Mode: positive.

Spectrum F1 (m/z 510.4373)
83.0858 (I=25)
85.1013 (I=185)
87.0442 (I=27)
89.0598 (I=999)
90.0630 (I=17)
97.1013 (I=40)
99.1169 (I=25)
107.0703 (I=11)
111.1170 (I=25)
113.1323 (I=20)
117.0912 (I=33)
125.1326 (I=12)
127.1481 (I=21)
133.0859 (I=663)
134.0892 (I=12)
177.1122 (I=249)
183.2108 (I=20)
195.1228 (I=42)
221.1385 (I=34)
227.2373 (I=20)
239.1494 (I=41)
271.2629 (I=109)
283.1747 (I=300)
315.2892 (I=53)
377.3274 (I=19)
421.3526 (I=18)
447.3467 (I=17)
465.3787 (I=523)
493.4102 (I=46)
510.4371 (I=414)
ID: Likely formula C27H56O7 ([M+NH4]+, ion C27H60NO7+). Likely class: Organooxygen compounds. Estimated probability 0.96. It comes off at 5.6 min.
Peak formulas, by exact mass: 85.1013 C6H13+ | 97.1013 C7H13+ | 195.1228 C8H19O5+ | 239.1494 C10H23O6+ | 271.2629 C17H35O2+ | 283.1747 C12H27O7+ | 465.3787 C25H53O7+ (C2H7N lost) | 493.4102 C27H57O7+ (NH3 lost) | 510.4371 precursor
Possible structures for C27H56O7 [M+NH4]+ (probability): CCCCCCCCCCCCCCCOCCOCCOCCOCCOCCOCCO (50%) | something else (50%)

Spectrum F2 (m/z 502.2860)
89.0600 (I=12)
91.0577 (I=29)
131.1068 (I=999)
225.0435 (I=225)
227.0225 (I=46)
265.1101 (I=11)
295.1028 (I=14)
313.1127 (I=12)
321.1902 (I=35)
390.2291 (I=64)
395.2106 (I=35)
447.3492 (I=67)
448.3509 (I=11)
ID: Unassigned. It comes off at 6.2 min.

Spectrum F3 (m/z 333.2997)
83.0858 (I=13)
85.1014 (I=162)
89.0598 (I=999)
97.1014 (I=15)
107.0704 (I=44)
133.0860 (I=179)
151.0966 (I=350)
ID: Composition C19H41O4+; not identified further. Likely class: Organooxygen compounds. Estimated probability 1.00. It comes off at 5.6 min.
Peak formulas, by exact mass: 85.1014 C6H13+ | 107.0704 C4H11O3+ | 151.0966 C6H15O4+

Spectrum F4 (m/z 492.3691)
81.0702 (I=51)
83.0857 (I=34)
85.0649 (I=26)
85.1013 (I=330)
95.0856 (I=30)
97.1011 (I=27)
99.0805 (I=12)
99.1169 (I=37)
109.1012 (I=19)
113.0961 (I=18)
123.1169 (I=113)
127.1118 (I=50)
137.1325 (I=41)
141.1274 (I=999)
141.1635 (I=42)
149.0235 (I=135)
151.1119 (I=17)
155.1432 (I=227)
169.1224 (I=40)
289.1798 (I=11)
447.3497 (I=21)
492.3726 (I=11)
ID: Precursor ion composition C29H50NO5+; no structure assigned. It comes off at 5.8 min.
Peak formulas, by exact mass: 81.0702 C6H9+ | 85.1013 C6H13+ | 123.1169 C9H15+ | 127.1118 C8H15O+ | 137.1325 C10H17+ | 141.1274 C9H17O+ | 141.1635 C10H21+ | 149.0235 C8H5O3+ | 155.1432 C10H19O+ | 492.3726 precursor

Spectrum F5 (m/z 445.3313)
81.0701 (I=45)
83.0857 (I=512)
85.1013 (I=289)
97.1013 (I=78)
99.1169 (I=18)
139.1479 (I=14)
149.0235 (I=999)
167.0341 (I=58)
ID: Likely formula C28H44O4 ([M+H]+, ion C28H45O4+). Estimated probability 0.83. It comes off at 5.8 min.
Peak formulas, by exact mass: 81.0701 C6H9+ | 83.0857 C6H11+ | 85.1013 C6H13+ | 97.1013 C7H13+ | 149.0235 C8H5O3+ | 167.0341 C8H7O4+

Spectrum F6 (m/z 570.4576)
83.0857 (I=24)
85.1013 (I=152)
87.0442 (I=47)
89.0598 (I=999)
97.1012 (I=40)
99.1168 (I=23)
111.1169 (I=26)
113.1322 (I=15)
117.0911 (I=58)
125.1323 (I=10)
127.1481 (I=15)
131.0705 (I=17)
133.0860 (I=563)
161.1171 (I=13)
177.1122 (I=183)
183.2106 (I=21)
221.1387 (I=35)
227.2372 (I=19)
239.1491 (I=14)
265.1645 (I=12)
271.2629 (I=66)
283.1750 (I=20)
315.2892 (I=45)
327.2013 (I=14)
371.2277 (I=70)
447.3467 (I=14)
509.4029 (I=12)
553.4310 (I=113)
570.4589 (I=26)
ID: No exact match. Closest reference: Polidocanol, CCCCCCCCCCCCOCCOCCOCCOCCOCCOCCOCCOCCOCCO ([M+NH4]+ 600.4681), shifted by -30.0106 (-CH2O). 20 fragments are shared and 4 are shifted. So [M+NH4]+ of C29H60O9. The formula is firmer than the structure. It comes off at 5.6 min.
Peak formulas, by exact mass: 83.0857 C6H11+ | 85.1013 C6H13+ | 87.0442 C4H7O2+ | 89.0598 C4H9O2+ | 97.1012 C7H13+ | 99.1168 C7H15+ | 111.1169 C8H15+ | 113.1322 C8H17+ | 117.0911 C6H13O2+ | 125.1323 C9H17+ | 127.1481 C9H19+ | 131.0705 C6H11O3+ | 133.0860 C6H13O3+ | 161.1171 C8H17O3+ | 177.1122 C8H17O4+ | 183.2106 C13H27+ | 221.1387 C10H21O5+ | 227.2372 C15H31O+ | 239.1491 C10H23O6+ | 265.1645 C12H25O6+ | 271.2629 C17H35O2+ | 283.1750 C12H27O7+ | 327.2013 C14H31O8+ | 371.2277 C16H35O9+ | 553.4310 C29H61O9+ (NH3 lost) | 570.4589 precursor

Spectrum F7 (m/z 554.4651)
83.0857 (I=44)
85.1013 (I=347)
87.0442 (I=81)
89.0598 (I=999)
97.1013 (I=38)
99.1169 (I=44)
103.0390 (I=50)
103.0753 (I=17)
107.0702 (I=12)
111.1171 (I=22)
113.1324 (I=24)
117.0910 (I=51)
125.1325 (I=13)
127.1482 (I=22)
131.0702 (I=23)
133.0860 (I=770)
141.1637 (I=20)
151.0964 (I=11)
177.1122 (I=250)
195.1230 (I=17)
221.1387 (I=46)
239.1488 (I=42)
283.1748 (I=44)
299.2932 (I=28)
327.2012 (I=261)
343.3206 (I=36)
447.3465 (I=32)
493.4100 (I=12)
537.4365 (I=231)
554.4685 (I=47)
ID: Likely formula C29H60O8 ([M+NH4]+, ion C29H64NO8+). Likely class: Organooxygen compounds. Estimated probability 0.99. It comes off at 5.7 min.
Peak formulas, by exact mass: 83.0857 C6H11+ | 85.1013 C6H13+ | 87.0442 C4H7O2+ | 99.1169 C7H15+ | 103.0390 C4H7O3+ | 117.0910 C6H13O2+ | 239.1488 C10H23O6+ | 283.1748 C12H27O7+ | 327.2012 C14H31O8+ | 537.4365 C29H61O8+ (NH3 lost) | 554.4685 precursor
Possible structures for C29H60O8 [M+NH4]+ (probability): CCCCCCCCCCCCCCCOCCOCCOCCOCCOCCOCCOCCO (48%) | something else (52%)

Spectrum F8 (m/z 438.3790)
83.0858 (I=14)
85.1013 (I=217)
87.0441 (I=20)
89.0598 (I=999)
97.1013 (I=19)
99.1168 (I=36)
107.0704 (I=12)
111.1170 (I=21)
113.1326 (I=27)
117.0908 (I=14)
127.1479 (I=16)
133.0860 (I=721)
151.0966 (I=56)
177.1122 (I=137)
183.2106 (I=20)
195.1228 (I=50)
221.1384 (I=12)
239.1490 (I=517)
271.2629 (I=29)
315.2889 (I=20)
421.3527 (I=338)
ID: Likely formula C23H48O6 ([M+NH4]+, ion C23H52NO6+). Estimated probability 0.99. It comes off at 5.6 min.
Peak formulas, by exact mass: 85.1013 C6H13+ | 151.0966 C6H15O4+ | 195.1228 C8H19O5+ | 239.1490 C10H23O6+ | 421.3527 C23H49O6+ (NH3 lost)
Possible structures for C23H48O6 [M+NH4]+ (probability): 2-[2-[2-[2-(2-tridecoxyethoxy)ethoxy]ethoxy]ethoxy]ethanol, CCCCCCCCCCCCCOCCOCCOCCOCCOCCO (30%) | something else (70%)

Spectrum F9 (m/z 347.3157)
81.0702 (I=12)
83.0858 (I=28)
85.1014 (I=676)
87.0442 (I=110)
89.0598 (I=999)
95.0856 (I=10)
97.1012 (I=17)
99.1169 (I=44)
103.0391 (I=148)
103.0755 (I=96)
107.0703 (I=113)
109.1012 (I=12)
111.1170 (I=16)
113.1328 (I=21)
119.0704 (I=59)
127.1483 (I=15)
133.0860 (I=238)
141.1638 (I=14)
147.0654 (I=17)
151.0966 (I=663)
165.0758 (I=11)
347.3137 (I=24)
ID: Composition C20H43O4+; not identified further. Likely class: Organooxygen compounds. Estimated probability 1.00. It comes off at 5.6 min.
Peak formulas, by exact mass: 85.1014 C6H13+ | 87.0442 C4H7O2+ | 99.1169 C7H15+ | 103.0391 C4H7O3+ | 103.0755 C5H11O2+ | 107.0703 C4H11O3+ | 119.0704 C5H11O3+ | 151.0966 C6H15O4+ | 347.3137 precursor

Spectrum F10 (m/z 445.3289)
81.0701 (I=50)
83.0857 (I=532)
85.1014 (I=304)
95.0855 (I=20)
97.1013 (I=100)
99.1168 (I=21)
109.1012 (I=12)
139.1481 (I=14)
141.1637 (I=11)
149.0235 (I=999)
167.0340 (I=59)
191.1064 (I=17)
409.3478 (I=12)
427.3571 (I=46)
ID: Level 3: related to the [M+H]+ ion of a known compound, CC(CC(=O)OCC=CCO)C1CCC2C3CCC4CC(O)CCC4(C)C3CCC12C, with +C (+12.0000 Da). 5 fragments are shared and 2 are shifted. Ion C28H45O4+, neutral C28H44O4. Treat the relationship as a lead only. It comes off at 5.8 min.
Peak formulas, by exact mass: 83.0857 C6H11+ | 85.1014 C6H13+ | 97.1013 C7H13+ | 99.1168 C7H15+ | 139.1481 C10H19+ | 141.1637 C10H21+ | 149.0235 C8H5O3+ | 167.0340 C8H7O4+

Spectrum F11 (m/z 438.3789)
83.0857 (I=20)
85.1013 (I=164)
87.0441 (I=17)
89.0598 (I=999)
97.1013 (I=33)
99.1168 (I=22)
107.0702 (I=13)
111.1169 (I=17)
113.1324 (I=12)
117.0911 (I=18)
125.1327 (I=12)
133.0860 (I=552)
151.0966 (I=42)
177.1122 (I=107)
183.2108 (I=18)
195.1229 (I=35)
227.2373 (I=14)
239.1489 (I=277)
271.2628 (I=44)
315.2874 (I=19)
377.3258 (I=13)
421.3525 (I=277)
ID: Likely formula C23H48O6 ([M+NH4]+, ion C23H52NO6+). Likely class: Organooxygen compounds. Estimated probability 0.99. It comes off at 5.6 min.
Peak formulas, by exact mass: 85.1013 C6H13+ | 151.0966 C6H15O4+ | 239.1489 C10H23O6+ | 421.3525 C23H49O6+ (NH3 lost)
Possible structures for C23H48O6 [M+NH4]+ (probability): 2-[2-[2-[2-(2-tridecoxyethoxy)ethoxy]ethoxy]ethoxy]ethanol, CCCCCCCCCCCCCOCCOCCOCCOCCOCCO (30%) | something else (70%)

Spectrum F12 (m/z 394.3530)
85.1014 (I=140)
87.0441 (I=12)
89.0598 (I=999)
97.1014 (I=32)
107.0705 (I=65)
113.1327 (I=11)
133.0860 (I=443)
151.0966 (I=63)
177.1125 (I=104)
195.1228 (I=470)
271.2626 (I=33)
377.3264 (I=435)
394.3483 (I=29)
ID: Likely formula C21H44O5 ([M+NH4]+, ion C21H48NO5+). Likely class: Organooxygen compounds. Estimated probability 0.98. It comes off at 5.7 min.
Peak formulas, by exact mass: 85.1014 C6H13+ | 107.0705 C4H11O3+ | 151.0966 C6H15O4+ | 195.1228 C8H19O5+ | 377.3264 C21H45O5+ (NH3 lost)
Possible structures for C21H44O5 [M+NH4]+ (probability): 2-[2-[2-(2-tridecoxyethoxy)ethoxy]ethoxy]ethanol, CCCCCCCCCCCCCOCCOCCOCCOCCO (39%) | 2-[2-[2-[2-(11-methyldodecoxy)ethoxy]ethoxy]ethoxy]ethanol, CC(C)CCCCCCCCCCOCCOCCOCCOCCO (11%) | CCCCCCCCCC(C)CCOCCOCCOCCOCCO (in silico) (3%) | something else (47%)

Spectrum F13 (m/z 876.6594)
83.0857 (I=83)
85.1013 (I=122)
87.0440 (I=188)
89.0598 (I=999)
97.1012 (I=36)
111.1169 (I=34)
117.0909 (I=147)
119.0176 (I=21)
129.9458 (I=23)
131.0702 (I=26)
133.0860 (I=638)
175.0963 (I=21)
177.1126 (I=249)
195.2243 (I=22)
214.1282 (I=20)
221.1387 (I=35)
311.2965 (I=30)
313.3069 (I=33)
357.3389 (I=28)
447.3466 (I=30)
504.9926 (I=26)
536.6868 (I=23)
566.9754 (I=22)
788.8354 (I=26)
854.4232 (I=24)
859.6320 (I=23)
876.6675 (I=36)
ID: Likely formula C44H90O15 ([M+NH4]+, ion C44H94NO15+). Likely class: Organooxygen compounds. Estimated probability 0.95. It comes off at 5.9 min.
Peak formulas, by exact mass: 83.0857 C6H11+ | 85.1013 C6H13+ | 87.0440 C4H7O2+ | 89.0598 C4H9O2+ | 117.0909 C6H13O2+ | 133.0860 C6H13O3+ | 177.1126 C8H17O4+ | 876.6675 precursor
Possible structures for C44H90O15 [M+NH4]+ (probability): CCCCCCCCCCCCCCCCOCCOCCOCCOCCOCCOCCOCCOCCOCCOCCOCCOCCOCCOCCO (43%) | something else (57%)

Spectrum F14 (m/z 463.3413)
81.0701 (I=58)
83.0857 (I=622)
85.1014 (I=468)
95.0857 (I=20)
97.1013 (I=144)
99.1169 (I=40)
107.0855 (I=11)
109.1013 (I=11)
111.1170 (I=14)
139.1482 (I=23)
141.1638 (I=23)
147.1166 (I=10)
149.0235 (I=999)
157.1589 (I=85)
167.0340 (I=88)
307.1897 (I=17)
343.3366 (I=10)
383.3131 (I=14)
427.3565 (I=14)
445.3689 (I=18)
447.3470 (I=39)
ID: Likely formula C28H46O5 ([M+H]+, ion C28H47O5+). Estimated probability 0.99. It comes off at 5.8 min.
Peak formulas, by exact mass: 81.0701 C6H9+ | 83.0857 C6H11+ | 85.1014 C6H13+ | 97.1013 C7H13+ | 149.0235 C8H5O3+ | 157.1589 C10H21O+ | 167.0340 C8H7O4+

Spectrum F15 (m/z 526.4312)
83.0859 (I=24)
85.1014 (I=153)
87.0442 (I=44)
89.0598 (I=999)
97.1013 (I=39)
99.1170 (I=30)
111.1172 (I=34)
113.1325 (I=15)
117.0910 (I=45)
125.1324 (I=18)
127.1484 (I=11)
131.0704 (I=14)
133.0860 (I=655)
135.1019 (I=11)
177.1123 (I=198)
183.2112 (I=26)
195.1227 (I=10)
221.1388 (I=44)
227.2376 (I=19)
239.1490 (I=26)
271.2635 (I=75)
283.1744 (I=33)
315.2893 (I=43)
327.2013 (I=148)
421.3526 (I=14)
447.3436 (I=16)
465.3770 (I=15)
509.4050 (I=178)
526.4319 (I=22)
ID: Likely formula C27H56O8 ([M+NH4]+, ion C27H60NO8+). Likely class: Organooxygen compounds. Estimated probability 0.96. It comes off at 5.6 min.
Peak formulas, by exact mass: 85.1014 C6H13+ | 87.0442 C4H7O2+ | 117.0910 C6H13O2+ | 271.2635 C17H35O2+ | 327.2013 C14H31O8+ | 509.4050 C27H57O8+ (NH3 lost) | 526.4319 precursor
Possible structures for C27H56O8 [M+NH4]+ (probability): CCCCCCCCCCCCCOCCOCCOCCOCCOCCOCCOCCO (19%) | CCCCCCCCCCCC(C)OCCOCCOCCOCCOCCOCCOCCO (in silico) (10%) | something else (71%)

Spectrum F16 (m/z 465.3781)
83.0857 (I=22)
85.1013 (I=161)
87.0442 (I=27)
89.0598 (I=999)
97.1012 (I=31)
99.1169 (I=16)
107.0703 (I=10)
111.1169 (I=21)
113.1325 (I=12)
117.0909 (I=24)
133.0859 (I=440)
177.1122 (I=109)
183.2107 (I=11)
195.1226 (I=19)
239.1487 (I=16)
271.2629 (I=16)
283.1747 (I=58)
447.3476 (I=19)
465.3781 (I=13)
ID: Likely formula C25H52O7 ([M+H]+, ion C25H53O7+). Estimated probability 0.99. It comes off at 5.6 min.
Peak formulas, by exact mass: 85.1013 C6H13+ | 283.1747 C12H27O7+ | 465.3781 precursor
Possible structures for C25H52O7 [M+H]+ (probability): CCCCCCCCCCCCCOCCOCCOCCOCCOCCOCCO (30%) | CC(C)CCCCCCCCCCOCCOCCOCCOCCOCCOCCO (5%) | something else (65%)

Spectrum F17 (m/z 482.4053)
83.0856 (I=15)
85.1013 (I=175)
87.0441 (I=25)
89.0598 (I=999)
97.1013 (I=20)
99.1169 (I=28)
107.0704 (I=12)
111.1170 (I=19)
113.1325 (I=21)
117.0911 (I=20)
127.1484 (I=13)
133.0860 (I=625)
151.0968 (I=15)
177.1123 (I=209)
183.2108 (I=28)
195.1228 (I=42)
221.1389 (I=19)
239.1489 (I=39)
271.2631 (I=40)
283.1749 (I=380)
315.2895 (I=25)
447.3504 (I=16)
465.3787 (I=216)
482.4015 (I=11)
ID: Likely formula C25H52O7 ([M+NH4]+, ion C25H56NO7+). Likely class: Organooxygen compounds. Estimated probability 0.99. It comes off at 5.6 min.
Peak formulas, by exact mass: 85.1013 C6H13+ | 195.1228 C8H19O5+ | 283.1749 C12H27O7+ | 465.3787 C25H53O7+ (NH3 lost) | 482.4015 precursor
Possible structures for C25H52O7 [M+NH4]+ (probability): CCCCCCCCCCCCCOCCOCCOCCOCCOCCOCCO (30%) | CC(C)CCCCCCCCCCOCCOCCOCCOCCOCCOCCO (9%) | something else (61%)

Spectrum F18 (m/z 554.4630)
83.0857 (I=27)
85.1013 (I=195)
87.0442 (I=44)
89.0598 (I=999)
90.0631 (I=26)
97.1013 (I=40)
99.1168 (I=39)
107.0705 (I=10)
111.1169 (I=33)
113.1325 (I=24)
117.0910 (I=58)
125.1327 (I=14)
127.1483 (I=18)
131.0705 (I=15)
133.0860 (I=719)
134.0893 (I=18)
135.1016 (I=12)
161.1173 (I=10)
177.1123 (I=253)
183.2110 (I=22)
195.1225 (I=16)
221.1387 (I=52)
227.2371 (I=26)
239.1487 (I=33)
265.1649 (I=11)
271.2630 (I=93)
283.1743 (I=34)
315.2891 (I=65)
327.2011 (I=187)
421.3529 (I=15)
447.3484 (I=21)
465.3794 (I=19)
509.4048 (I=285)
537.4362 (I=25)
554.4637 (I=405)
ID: Likely formula C29H60O8 ([M+NH4]+, ion C29H64NO8+). Likely class: Organooxygen compounds. Estimated probability 0.97. It comes off at 5.6 min.
Peak formulas, by exact mass: 85.1013 C6H13+ | 87.0442 C4H7O2+ | 97.1013 C7H13+ | 117.0910 C6H13O2+ | 271.2630 C17H35O2+ | 327.2011 C14H31O8+ | 509.4048 C27H57O8+ (C2H7N lost) | 554.4637 precursor
Possible structures for C29H60O8 [M+NH4]+ (probability): CCCCCCCCCCCCCCCOCCOCCOCCOCCOCCOCCOCCO (48%) | something else (52%)

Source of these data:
Source: Amycolatopsis
Acquired on: Q-Exactive
Study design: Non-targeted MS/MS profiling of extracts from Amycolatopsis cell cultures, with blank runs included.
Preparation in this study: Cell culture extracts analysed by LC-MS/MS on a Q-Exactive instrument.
Material: cell culture extract
Method: Q-Exactive LC-MS/MS
Project: Amycolatopsis Extracts
Tags: Amycolatopsis, LC-MS/MS, extracts
MassIVE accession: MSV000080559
